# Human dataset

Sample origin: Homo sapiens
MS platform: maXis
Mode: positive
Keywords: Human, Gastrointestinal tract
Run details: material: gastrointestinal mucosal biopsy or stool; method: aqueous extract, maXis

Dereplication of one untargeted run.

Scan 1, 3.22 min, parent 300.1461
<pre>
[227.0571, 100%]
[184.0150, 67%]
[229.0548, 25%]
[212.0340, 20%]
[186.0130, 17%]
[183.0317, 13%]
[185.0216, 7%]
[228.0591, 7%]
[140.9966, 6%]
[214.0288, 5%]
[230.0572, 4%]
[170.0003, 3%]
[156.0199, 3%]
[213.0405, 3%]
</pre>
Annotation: C14H22ClN3O2, seen as [M+H]+. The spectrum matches Metoclopramide, CCN(CC)CCNC(=O)c1cc(Cl)c(N)cc1OC (MSI level 2). Class: Benzenoids / Benzene and substituted derivatives.
Fragment ions: 227.0571: C10H12ClN2O2+ loss of C4H11N; 213.0405: C9H10ClN2O2+ loss of C5H13N; 212.0340: C9H9ClN2O2+•; 184.0150: C8H7ClNO2+; 183.0317: C8H8ClN2O+; 156.0199: C7H7ClNO+

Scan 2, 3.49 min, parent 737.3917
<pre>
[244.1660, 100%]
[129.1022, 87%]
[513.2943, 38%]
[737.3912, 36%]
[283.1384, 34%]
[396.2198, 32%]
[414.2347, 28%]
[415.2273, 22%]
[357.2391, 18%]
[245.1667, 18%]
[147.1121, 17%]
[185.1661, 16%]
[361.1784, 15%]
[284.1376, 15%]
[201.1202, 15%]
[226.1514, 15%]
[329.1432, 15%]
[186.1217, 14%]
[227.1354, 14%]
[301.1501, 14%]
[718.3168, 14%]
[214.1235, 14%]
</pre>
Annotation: Formula C41H49FN8O4 ([M+H]+), rings plus double bonds: 21. No structure assigned.
Fragment ions: 737.3912: precursor; 396.2198: C22H27FN5O+; 226.1514: C6H20N5O4+; 147.1121: C6H15N2O2+

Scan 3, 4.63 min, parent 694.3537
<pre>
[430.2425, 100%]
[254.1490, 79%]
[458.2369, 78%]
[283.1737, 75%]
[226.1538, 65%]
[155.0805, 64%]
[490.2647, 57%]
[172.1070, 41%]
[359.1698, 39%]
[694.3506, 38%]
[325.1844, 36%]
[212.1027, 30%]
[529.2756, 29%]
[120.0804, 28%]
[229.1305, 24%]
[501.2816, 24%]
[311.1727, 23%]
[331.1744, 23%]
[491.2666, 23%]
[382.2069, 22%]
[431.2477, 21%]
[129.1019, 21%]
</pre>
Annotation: C35H48N7O8+; most likely C35H47N7O8 as [M+H]+. No structure assigned. Likely class: Polypeptides.
Fragment ions: 694.3506: precursor; 382.2069: C17H28N5O5+; 254.1490: C12H20N3O3+; 226.1538: C11H20N3O2+; 212.1027: C9H14N3O3+; 172.1070: C7H14N3O2+; 155.0805: C7H11N2O2+; 120.0804: C8H10N+
Candidates for C35H47N7O8 [M+H]+, with the chance of each: CC(NC(=O)C(NC(=O)CNC(=O)C1CCCN1C(=O)CNC(=O)C(N)Cc1ccccc1)C(C)C)C(=O)NC(Cc1ccccc1)C(=O)O (in silico), p=0.22; not listed, p=0.78

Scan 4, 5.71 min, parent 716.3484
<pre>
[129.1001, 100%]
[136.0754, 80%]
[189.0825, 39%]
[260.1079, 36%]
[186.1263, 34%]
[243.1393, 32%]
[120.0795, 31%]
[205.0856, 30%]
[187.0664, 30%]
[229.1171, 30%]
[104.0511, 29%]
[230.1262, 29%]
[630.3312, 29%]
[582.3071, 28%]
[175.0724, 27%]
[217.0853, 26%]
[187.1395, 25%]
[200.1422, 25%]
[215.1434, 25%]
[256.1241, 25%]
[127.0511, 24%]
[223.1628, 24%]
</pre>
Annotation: Level 4: C37H43F2N9O4 | [M+H]+.
Fragment ions: 127.0511: C2H8FN2O3+; 120.0795: C8H10N+; 104.0511: C4H7FNO+

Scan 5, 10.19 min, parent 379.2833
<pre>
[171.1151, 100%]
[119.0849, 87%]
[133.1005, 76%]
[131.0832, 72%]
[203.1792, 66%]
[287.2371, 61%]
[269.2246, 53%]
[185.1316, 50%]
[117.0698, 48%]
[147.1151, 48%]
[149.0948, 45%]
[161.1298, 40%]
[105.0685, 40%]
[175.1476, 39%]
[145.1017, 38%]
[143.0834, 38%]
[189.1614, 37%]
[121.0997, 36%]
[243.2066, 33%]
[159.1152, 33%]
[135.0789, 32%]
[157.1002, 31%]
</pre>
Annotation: C23H39O4+; most likely C23H38O4 as [M+H]+. No structure assigned. Likely class: Glycerolipids.
Fragment ions: 287.2371: C20H31O+ loss of C3H8O3; 269.2246: C20H29+; 203.1792: C15H23+; 185.1316: C14H17+; 175.1476: C13H19+; 171.1151: C13H15+; 159.1152: C12H15+; 157.1002: C12H13+; 149.0948: C10H13O+; 147.1151: C11H15+; 145.1017: C11H13+; 135.0789: C9H11O+; 133.1005: C10H13+; 121.0997: C9H13+; 119.0849: C9H11+; 117.0698: C9H9+; 105.0685: C8H9+
